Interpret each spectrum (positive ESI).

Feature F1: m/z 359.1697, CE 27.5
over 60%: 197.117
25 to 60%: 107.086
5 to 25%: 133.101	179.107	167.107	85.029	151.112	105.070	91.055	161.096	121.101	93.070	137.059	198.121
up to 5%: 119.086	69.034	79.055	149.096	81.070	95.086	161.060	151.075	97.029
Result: Ion C17H27O8+, likely [M+H]+ of C17H26O8; structure open. Confidence 0.97.
Peak assignments: 85.029 C4H5O2+; 91.055 C7H7+; 93.070 C7H9+; 105.070 C8H9+; 107.086 C8H11+; 119.086 C9H11+; 121.101 C9H13+; 133.101 C10H13+; 137.059 C8H9O2+; 151.112 C10H15O+; 161.096 C11H13O+ (C6H14O7 lost); 167.107 C10H15O2+ (C7H12O6 lost); 179.107 C11H15O2+ (C6H12O6 lost); 197.117 C11H17O3+ (C6H10O5 lost)

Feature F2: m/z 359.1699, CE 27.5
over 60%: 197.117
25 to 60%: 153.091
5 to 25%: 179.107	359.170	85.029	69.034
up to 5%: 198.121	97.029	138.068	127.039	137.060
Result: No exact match. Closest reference: 2-(3-hydroxy-5-methoxyphenoxy)-6-(hydroxymethyl)oxane-3,4,5-triol, COc1cc(O)cc(OC2OC(CO)C(O)C(O)C2O)c1 ([M+H]+ 303.1074), shifted by +56.0626 (+C4H8). Formula C17H26O8, [M+H]+. The link is tentative. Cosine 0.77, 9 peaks.
Peak assignments: 85.029 C4H5O2+; 127.039 C6H7O3+; 179.107 C11H15O2+ (C6H12O6 lost); 197.117 C11H17O3+ (C6H10O5 lost); 359.170 C17H27O8+ (precursor)

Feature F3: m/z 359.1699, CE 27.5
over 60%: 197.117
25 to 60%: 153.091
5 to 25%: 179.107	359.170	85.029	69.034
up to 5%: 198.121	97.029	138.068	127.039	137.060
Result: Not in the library, but it fragments like 2-(3-hydroxy-5-methoxyphenoxy)-6-(hydroxymethyl)oxane-3,4,5-triol (COc1cc(O)cc(OC2OC(CO)C(O)C(O)C2O)c1) offset by +56.0626 = +C4H8. Formula C17H26O8, [M+H]+. Treat the relationship as a lead only. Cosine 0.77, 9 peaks.
Peak assignments: 85.029 C4H5O2+; 127.039 C6H7O3+; 179.107 C11H15O2+ (C6H12O6 lost); 197.117 C11H17O3+ (C6H10O5 lost); 359.170 C17H27O8+ (precursor)

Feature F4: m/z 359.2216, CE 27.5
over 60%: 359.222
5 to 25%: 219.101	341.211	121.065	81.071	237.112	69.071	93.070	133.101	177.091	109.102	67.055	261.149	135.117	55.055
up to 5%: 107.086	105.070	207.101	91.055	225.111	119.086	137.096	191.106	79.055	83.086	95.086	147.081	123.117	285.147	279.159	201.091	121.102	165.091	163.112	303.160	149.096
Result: Composition C22H31O4+; not identified further. Confidence 1.00.
Peak assignments: 55.055 C4H7+; 67.055 C5H7+; 69.071 C5H9+; 79.055 C6H7+; 81.071 C6H9+; 83.086 C6H11+; 91.055 C7H7+; 93.070 C7H9+; 95.086 C7H11+; 105.070 C8H9+; 107.086 C8H11+; 109.102 C8H13+; 119.086 C9H11+; 121.065 C8H9O+; 121.102 C9H13+; 123.117 C9H15+; 133.101 C10H13+; 135.117 C10H15+; 137.096 C9H13O+; 147.081 C10H11O+; 149.096 C10H13O+; 163.112 C11H15O+ (C11H16O3 lost); 165.091 C10H13O2+ (C12H18O2 lost); 177.091 C11H13O2+ (C11H18O2 lost); 191.106 C12H15O2+ (C10H16O2 lost); 201.091 C13H13O2+ (C9H18O2 lost); 207.101 C12H15O3+ (C10H16O lost); 219.101 C13H15O3+ (C9H16O lost); 237.112 C13H17O4+ (C9H14 lost); 261.149 C16H21O3+ (C6H10O lost); 279.159 C16H23O4+ (C6H8 lost); 303.160 C18H23O4+ (C4H8 lost); 341.211 C22H29O3+ (H2O lost); 359.222 C22H31O4+ (precursor)

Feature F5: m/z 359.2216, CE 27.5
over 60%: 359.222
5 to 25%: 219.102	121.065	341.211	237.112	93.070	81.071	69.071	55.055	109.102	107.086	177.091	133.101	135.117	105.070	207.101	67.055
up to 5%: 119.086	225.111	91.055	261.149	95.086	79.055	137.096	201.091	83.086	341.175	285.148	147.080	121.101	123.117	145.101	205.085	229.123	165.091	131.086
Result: Composition C22H31O4+; not identified further. Confidence 1.00.
Peak assignments: 55.055 C4H7+; 67.055 C5H7+; 69.071 C5H9+; 79.055 C6H7+; 81.071 C6H9+; 83.086 C6H11+; 91.055 C7H7+; 93.070 C7H9+; 95.086 C7H11+; 105.070 C8H9+; 107.086 C8H11+; 109.102 C8H13+; 119.086 C9H11+; 121.065 C8H9O+; 121.101 C9H13+; 123.117 C9H15+; 131.086 C10H11+; 133.101 C10H13+; 135.117 C10H15+; 137.096 C9H13O+; 145.101 C11H13+; 147.080 C10H11O+; 165.091 C10H13O2+ (C12H18O2 lost); 177.091 C11H13O2+ (C11H18O2 lost); 201.091 C13H13O2+ (C9H18O2 lost); 205.085 C12H13O3+ (C10H18O lost); 207.101 C12H15O3+ (C10H16O lost); 219.102 C13H15O3+ (C9H16O lost); 229.123 C15H17O2+ (C7H14O2 lost); 237.112 C13H17O4+ (C9H14 lost); 261.149 C16H21O3+ (C6H10O lost); 341.211 C22H29O3+ (H2O lost); 359.222 C22H31O4+ (precursor)

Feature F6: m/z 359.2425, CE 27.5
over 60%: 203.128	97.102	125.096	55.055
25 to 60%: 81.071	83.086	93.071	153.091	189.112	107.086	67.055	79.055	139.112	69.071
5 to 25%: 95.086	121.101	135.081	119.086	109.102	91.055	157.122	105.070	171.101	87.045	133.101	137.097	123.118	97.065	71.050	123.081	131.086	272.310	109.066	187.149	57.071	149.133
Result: Ion C19H35O6+, likely [M+H]+ of C19H34O6; structure open. Likely class: Fatty Acyls. Confidence 0.95.
Peak assignments: 55.055 C4H7+; 57.071 C4H9+; 67.055 C5H7+; 69.071 C5H9+; 71.050 C4H7O+; 79.055 C6H7+; 81.071 C6H9+; 83.086 C6H11+; 87.045 C4H7O2+; 91.055 C7H7+; 93.071 C7H9+; 95.086 C7H11+; 97.065 C6H9O+; 97.102 C7H13+; 105.070 C8H9+; 107.086 C8H11+; 109.066 C7H9O+; 109.102 C8H13+; 119.086 C9H11+; 121.101 C9H13+; 123.081 C8H11O+; 123.118 C9H15+; 125.096 C8H13O+; 131.086 C10H11+; 133.101 C10H13+; 135.081 C9H11O+; 137.097 C9H13O+; 139.112 C9H15O+; 149.133 C11H17+; 153.091 C9H13O2+; 157.122 C9H17O2+; 171.101 C9H15O3+ (C10H20O3 lost); 187.149 C14H19+ (C5H16O6 lost); 189.112 C9H17O4+ (C10H18O2 lost); 203.128 C10H19O4+ (C9H16O2 lost)

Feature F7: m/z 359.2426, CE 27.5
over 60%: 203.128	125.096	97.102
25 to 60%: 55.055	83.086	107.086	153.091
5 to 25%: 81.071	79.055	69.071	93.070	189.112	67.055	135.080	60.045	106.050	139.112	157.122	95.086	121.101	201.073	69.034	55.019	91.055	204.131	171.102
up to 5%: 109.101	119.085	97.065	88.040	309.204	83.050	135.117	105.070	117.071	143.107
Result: Ion C19H35O6+, likely [M+H]+ of C19H34O6; structure open. Confidence 0.95.
Peak assignments: 55.019 C3H3O+; 55.055 C4H7+; 67.055 C5H7+; 69.034 C4H5O+; 69.071 C5H9+; 79.055 C6H7+; 81.071 C6H9+; 83.086 C6H11+; 91.055 C7H7+; 93.070 C7H9+; 95.086 C7H11+; 97.102 C7H13+; 107.086 C8H11+; 109.101 C8H13+; 119.085 C9H11+; 121.101 C9H13+; 125.096 C8H13O+; 135.080 C9H11O+; 139.112 C9H15O+; 153.091 C9H13O2+; 157.122 C9H17O2+; 171.102 C9H15O3+ (C10H20O3 lost); 189.112 C9H17O4+ (C10H18O2 lost); 203.128 C10H19O4+ (C9H16O2 lost)

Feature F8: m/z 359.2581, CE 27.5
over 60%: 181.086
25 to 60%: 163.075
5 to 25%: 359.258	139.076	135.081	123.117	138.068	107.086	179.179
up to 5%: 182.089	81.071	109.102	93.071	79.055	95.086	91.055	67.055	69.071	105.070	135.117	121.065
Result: Composition C23H35O3+; not identified further. Confidence 0.98.
Peak assignments: 81.071 C6H9+; 93.071 C7H9+; 107.086 C8H11+; 109.102 C8H13+; 123.117 C9H15+; 135.081 C9H11O+; 139.076 C8H11O2+; 163.075 C10H11O2+ (C13H24O lost); 179.179 C13H23+ (C10H12O3 lost); 181.086 C10H13O3+ (C13H22 lost); 359.258 C23H35O3+ (precursor)

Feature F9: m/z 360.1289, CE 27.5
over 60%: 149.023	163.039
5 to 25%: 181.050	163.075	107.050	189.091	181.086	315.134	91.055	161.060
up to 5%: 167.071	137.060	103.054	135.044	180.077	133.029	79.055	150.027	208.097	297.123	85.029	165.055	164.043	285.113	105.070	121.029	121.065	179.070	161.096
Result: Ion C15H22NO9+, likely [M+NH4]+ of C15H18O9; structure open. Confidence 0.94.
Peak assignments: 91.055 C7H7+; 103.054 C8H7+; 107.050 C7H7O+; 135.044 C8H7O2+; 137.060 C8H9O2+; 149.023 C8H5O3+; 161.060 C10H9O2+ (C5H13NO7 lost); 163.039 C9H7O3+ (C6H15NO6 lost); 163.075 C10H11O2+ (C5H11NO7 lost); 167.071 C9H11O3+ (C6H11NO6 lost); 181.050 C9H9O4+ (C6H13NO5 lost); 181.086 C10H13O3+ (C5H9NO6 lost); 189.091 C12H13O2+ (C3H9NO7 lost)
Structure candidates for C15H18O9 [M+NH4]+, most likely first: COC(=O)c1ccccc1C(=O)OC1OC(CO)C(O)C(O)C1O (in silico) 0.15; other 0.85

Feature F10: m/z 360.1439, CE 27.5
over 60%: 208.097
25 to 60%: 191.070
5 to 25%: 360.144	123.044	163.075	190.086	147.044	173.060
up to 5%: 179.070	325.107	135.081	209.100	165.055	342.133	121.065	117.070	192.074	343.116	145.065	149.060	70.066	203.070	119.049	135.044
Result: Composition C19H22NO6+; not identified further. Confidence 0.99.
Peak assignments: 123.044 C7H7O2+; 135.081 C9H11O+; 147.044 C9H7O2+; 163.075 C10H11O2+ (C9H11NO4 lost); 173.060 C11H9O2+ (C8H13NO4 lost); 179.070 C10H11O3+ (C9H11NO3 lost); 190.086 C11H12NO2+ (C8H10O4 lost); 191.070 C11H11O3+ (C8H11NO3 lost); 208.097 C11H14NO3+ (C8H8O3 lost); 325.107 C19H17O5+ (H2O + NH3 lost); 360.144 C19H22NO6+ (precursor)

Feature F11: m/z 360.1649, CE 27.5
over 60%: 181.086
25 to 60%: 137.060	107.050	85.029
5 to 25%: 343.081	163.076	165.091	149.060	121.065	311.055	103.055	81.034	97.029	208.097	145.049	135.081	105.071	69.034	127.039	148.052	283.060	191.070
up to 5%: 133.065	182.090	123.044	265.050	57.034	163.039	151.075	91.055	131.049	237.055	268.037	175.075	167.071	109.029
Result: Ion C16H26NO8+, likely [M+NH4]+ of C16H22O8; structure open. Confidence 0.99.
Peak assignments: 57.034 C3H5O+; 69.034 C4H5O+; 81.034 C5H5O+; 85.029 C4H5O2+; 97.029 C5H5O2+; 103.055 C8H7+; 105.071 C8H9+; 107.050 C7H7O+; 121.065 C8H9O+; 123.044 C7H7O2+; 127.039 C6H7O3+; 133.065 C9H9O+; 135.081 C9H11O+; 137.060 C8H9O2+; 145.049 C6H9O4+; 149.060 C9H9O2+; 151.075 C9H11O2+; 163.039 C9H7O3+ (C7H19NO5 lost); 163.076 C10H11O2+ (C6H15NO6 lost); 165.091 C10H13O2+ (C6H13NO6 lost); 181.086 C10H13O3+ (C6H13NO5 lost); 191.070 C11H11O3+ (C5H15NO5 lost); 208.097 C11H14NO3+ (C5H12O5 lost)

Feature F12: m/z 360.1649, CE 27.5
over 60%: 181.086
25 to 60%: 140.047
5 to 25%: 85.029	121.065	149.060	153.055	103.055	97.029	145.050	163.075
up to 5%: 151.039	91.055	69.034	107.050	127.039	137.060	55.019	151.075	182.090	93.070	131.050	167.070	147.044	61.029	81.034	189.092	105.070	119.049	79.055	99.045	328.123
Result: Ion C16H26NO8+, likely [M+NH4]+ of C16H22O8; structure open. Confidence 0.99.
Peak assignments: 69.034 C4H5O+; 85.029 C4H5O2+; 91.055 C7H7+; 97.029 C5H5O2+; 103.055 C8H7+; 121.065 C8H9O+; 140.047 C7H8O3+•; 145.050 C6H9O4+; 149.060 C9H9O2+; 151.039 C8H7O3+; 153.055 C8H9O3+; 163.075 C10H11O2+ (C6H15NO6 lost); 181.086 C10H13O3+ (C6H13NO5 lost)

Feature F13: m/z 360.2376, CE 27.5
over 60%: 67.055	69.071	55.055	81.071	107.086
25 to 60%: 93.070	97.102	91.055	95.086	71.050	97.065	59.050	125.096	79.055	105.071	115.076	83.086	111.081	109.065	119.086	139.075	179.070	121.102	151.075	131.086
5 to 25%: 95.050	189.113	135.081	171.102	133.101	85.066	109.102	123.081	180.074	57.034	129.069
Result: Ion C18H34NO6+, likely [M+NH4]+ of C18H30O6; structure open. Confidence 0.92.
Peak assignments: 55.055 C4H7+; 57.034 C3H5O+; 59.050 C3H7O+; 67.055 C5H7+; 69.071 C5H9+; 71.050 C4H7O+; 79.055 C6H7+; 81.071 C6H9+; 83.086 C6H11+; 85.066 C5H9O+; 91.055 C7H7+; 93.070 C7H9+; 95.050 C6H7O+; 95.086 C7H11+; 97.065 C6H9O+; 97.102 C7H13+; 105.071 C8H9+; 107.086 C8H11+; 109.065 C7H9O+; 109.102 C8H13+; 111.081 C7H11O+; 115.076 C6H11O2+; 119.086 C9H11+; 121.102 C9H13+; 123.081 C8H11O+; 125.096 C8H13O+; 129.069 C10H9+; 131.086 C10H11+; 133.101 C10H13+; 135.081 C9H11O+; 139.075 C8H11O2+; 151.075 C9H11O2+; 171.102 C9H15O3+ (C9H19NO3 lost); 179.070 C10H11O3+ (C8H23NO3 lost); 189.113 C9H17O4+ (C9H17NO2 lost)

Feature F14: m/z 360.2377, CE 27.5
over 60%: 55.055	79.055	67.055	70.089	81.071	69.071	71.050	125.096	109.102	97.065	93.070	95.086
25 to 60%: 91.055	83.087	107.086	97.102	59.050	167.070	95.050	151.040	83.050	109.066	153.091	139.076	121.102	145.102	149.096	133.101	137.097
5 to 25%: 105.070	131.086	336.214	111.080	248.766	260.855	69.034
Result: Ion C18H34NO6+, likely [M+NH4]+ of C18H30O6; structure open. Confidence 0.93.
Peak assignments: 55.055 C4H7+; 59.050 C3H7O+; 67.055 C5H7+; 69.034 C4H5O+; 69.071 C5H9+; 71.050 C4H7O+; 79.055 C6H7+; 81.071 C6H9+; 83.050 C5H7O+; 83.087 C6H11+; 91.055 C7H7+; 93.070 C7H9+; 95.050 C6H7O+; 95.086 C7H11+; 97.065 C6H9O+; 97.102 C7H13+; 105.070 C8H9+; 107.086 C8H11+; 109.066 C7H9O+; 109.102 C8H13+; 111.080 C7H11O+; 121.102 C9H13+; 125.096 C8H13O+; 131.086 C10H11+; 133.101 C10H13+; 137.097 C9H13O+; 139.076 C8H11O2+; 145.102 C11H13+; 149.096 C10H13O+; 151.040 C8H7O3+; 153.091 C9H13O2+; 167.070 C9H11O3+ (C9H23NO3 lost)

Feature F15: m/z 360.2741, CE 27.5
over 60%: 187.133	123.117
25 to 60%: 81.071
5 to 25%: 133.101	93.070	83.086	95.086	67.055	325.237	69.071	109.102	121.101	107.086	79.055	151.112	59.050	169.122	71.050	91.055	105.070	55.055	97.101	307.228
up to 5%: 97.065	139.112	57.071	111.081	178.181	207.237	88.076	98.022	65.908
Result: Ion C19H38NO5+, likely [M+NH4]+ of C19H34O5; structure open. Confidence 0.92.
Peak assignments: 55.055 C4H7+; 57.071 C4H9+; 59.050 C3H7O+; 67.055 C5H7+; 69.071 C5H9+; 71.050 C4H7O+; 79.055 C6H7+; 81.071 C6H9+; 83.086 C6H11+; 91.055 C7H7+; 93.070 C7H9+; 95.086 C7H11+; 97.065 C6H9O+; 97.101 C7H13+; 105.070 C8H9+; 107.086 C8H11+; 109.102 C8H13+; 111.081 C7H11O+; 121.101 C9H13+; 123.117 C9H15+; 133.101 C10H13+; 139.112 C9H15O+; 151.112 C10H15O+; 169.122 C10H17O2+ (C9H21NO3 lost); 187.133 C10H19O3+ (C9H19NO2 lost); 307.228 C19H31O3+ (2 H2O + NH3 lost); 325.237 C19H33O4+ (H2O + NH3 lost)

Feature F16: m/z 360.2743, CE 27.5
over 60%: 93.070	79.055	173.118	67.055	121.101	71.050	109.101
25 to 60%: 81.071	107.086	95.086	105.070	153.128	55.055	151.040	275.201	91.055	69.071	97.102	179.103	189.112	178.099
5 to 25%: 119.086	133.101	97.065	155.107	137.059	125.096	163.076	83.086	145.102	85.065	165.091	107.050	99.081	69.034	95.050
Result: Ion C19H38NO5+, likely [M+NH4]+ of C19H34O5; structure open. Confidence 0.93.
Peak assignments: 55.055 C4H7+; 67.055 C5H7+; 69.034 C4H5O+; 69.071 C5H9+; 71.050 C4H7O+; 79.055 C6H7+; 81.071 C6H9+; 83.086 C6H11+; 85.065 C5H9O+; 91.055 C7H7+; 93.070 C7H9+; 95.050 C6H7O+; 95.086 C7H11+; 97.065 C6H9O+; 97.102 C7H13+; 99.081 C6H11O+; 105.070 C8H9+; 107.050 C7H7O+; 107.086 C8H11+; 109.101 C8H13+; 119.086 C9H11+; 121.101 C9H13+; 125.096 C8H13O+; 133.101 C10H13+; 137.059 C8H9O2+; 145.102 C11H13+; 151.040 C8H7O3+; 153.128 C10H17O+; 155.107 C9H15O2+; 163.076 C10H11O2+ (C9H27NO3 lost); 165.091 C10H13O2+ (C9H25NO3 lost); 173.118 C9H17O3+ (C10H21NO2 lost); 178.099 C11H14O2+•; 189.112 C9H17O4+ (C10H21NO lost); 275.201 C18H27O2+ (CH11NO3 lost)

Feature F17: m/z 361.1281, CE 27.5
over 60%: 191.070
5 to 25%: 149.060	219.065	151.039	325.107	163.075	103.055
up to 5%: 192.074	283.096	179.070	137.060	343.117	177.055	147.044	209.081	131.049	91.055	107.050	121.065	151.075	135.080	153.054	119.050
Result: Ion C19H21O7+, likely [M+H]+ of C19H20O7; structure open. Confidence 0.84.
Peak assignments: 103.055 C8H7+; 149.060 C9H9O2+; 151.039 C8H7O3+; 163.075 C10H11O2+ (C9H10O5 lost); 179.070 C10H11O3+ (C9H10O4 lost); 191.070 C11H11O3+ (C8H10O4 lost); 219.065 C12H11O4+ (C7H10O3 lost); 283.096 C17H15O4+ (C2H6O3 lost); 325.107 C19H17O5+ (2 H2O lost)
Structure candidates for C19H20O7 [M+H]+, most likely first: CC(=O)c1c(O)cccc1OCC(O)COc1cccc(O)c1C(C)=O 0.19; other 0.81

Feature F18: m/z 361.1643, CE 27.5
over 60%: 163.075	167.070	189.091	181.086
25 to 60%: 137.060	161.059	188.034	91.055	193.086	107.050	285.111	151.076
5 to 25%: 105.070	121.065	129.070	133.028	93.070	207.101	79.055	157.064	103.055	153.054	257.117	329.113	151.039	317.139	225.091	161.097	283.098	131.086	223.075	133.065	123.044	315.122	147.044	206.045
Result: Composition C20H25O6+; not identified further. Confidence 1.00.
Peak assignments: 79.055 C6H7+; 91.055 C7H7+; 93.070 C7H9+; 103.055 C8H7+; 105.070 C8H9+; 107.050 C7H7O+; 121.065 C8H9O+; 123.044 C7H7O2+; 129.070 C10H9+; 131.086 C10H11+; 133.028 C8H5O2+; 133.065 C9H9O+; 137.060 C8H9O2+; 147.044 C9H7O2+; 151.039 C8H7O3+; 151.076 C9H11O2+; 153.054 C8H9O3+; 157.064 C11H9O+; 161.059 C10H9O2+; 161.097 C11H13O+; 163.075 C10H11O2+ (C10H14O4 lost); 167.070 C9H11O3+ (C11H14O3 lost); 181.086 C10H13O3+ (C10H12O3 lost); 189.091 C12H13O2+ (C8H12O4 lost); 193.086 C11H13O3+ (C9H12O3 lost); 207.101 C12H15O3+ (C8H10O3 lost); 225.091 C15H13O2+ (C5H12O4 lost); 257.117 C16H17O3+ (C4H8O3 lost); 283.098 C17H15O4+ (C3H10O2 lost); 315.122 C18H19O5+ (C2H6O lost); 317.139 C18H21O5+ (C2H4O lost)

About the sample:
Organism listed for the study: Callistemon rigidus
Mass spectrometer: Q Exactive
Dataset: Reference metabolome of Callistemon rigidus, several tissues, redundant spectra removed
